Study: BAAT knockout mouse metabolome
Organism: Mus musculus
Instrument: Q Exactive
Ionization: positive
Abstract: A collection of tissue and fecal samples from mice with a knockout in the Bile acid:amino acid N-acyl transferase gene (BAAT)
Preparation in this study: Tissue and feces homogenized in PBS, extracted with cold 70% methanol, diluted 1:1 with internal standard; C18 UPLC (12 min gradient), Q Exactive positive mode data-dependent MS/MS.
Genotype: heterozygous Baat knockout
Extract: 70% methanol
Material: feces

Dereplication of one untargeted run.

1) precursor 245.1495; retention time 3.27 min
70.065, 55 "C4H8N+" | 72.081, 37 | 84.081, 999 "C5H10N+" | 86.096, 60 "C5H12N+" | 114.066, 462 | 129.102, 93 "C6H13N2O+" | 130.086, 43 "C6H12NO2+" | 140.107, 683 "C8H14NO+" | 157.133, 36 | 197.092, 93 "C9H13N2O3+" | 199.086, 39 | 203.138, 76 "C9H19N2O3+" | 227.138, 82 "C11H19N2O3+"
Assignment: C11H21N2O4+; most likely C11H20N2O4 as [M+H]+. No structure assigned.
Possible structures for C11H20N2O4 [M+H]+ (probability): 2-acetamido-6-(propanoylamino)hexanoic acid, CCC(=O)NCCCCC(NC(C)=O)C(=O)O (in silico), p=0.17; not listed, p=0.83

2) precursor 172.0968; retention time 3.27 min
60.045, 119 | 69.070, 999 "C5H9+" | 72.044, 85 | 72.081, 115 "C4H10N+" | 74.023, 130 "C2H4NO2+" | 76.039, 655 "C2H6NO2+" | 84.081, 89 "C5H10N+" | 89.940, 75 | 97.065, 117 "C6H9O+" | 98.060, 106 | 107.950, 59 | 125.961, 89 | 126.091, 325 "C7H12NO+" | 130.086, 112 "C6H12NO2+" | 130.966, 67 | 148.977, 240 | 154.086, 273 "C8H12NO2+" | 172.097, 338 "precursor"
Assignment: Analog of 3,4,5,6-Tetrahydrohippuric acid (O=C(O)C=NC(=O)C1CCCCC1); mass difference -12.0000, -C. 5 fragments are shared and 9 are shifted. Likely C8H13NO3, observed as [M+H]+. Treat the relationship as a lead only.

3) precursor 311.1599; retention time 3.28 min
60.045, 48 "C2H6NO+" | 67.054, 54 "C5H7+" | 69.070, 29 "C5H9+" | 72.044, 22 "C3H6NO+" | 74.023, 20 | 84.081, 524 "C5H10N+" | 85.065, 47 "C5H9O+" | 86.096, 93 "C5H12N+" | 110.096, 36 "C7H12N+" | 125.047, 97 "C6H7NO2+•" | 126.091, 39 "C7H12NO+" | 128.107, 27 "C7H14NO+" | 130.086, 131 "C6H12NO2+" | 140.070, 335 "C7H10NO2+" | 154.086, 35 "C8H12NO2+" | 224.128, 29 "C12H18NO3+" | 269.149, 44 "C13H21N2O4+" | 311.160, 999 "precursor"
Assignment: C15H23N2O5+; most likely C15H22N2O5 as [M+H]+. No structure assigned. Likely class: Carboxylic acids and derivatives.
Possible structures for C15H22N2O5 [M+H]+ (probability): COc1cn(CCCCC(NC(C)=O)C(=O)O)c(C)cc1=O (in silico), p=0.07; CCc1c(O)c(=O)ccn1CCCCC(NC(C)=O)C(=O)O (in silico), p=0.03; not listed, p=0.90
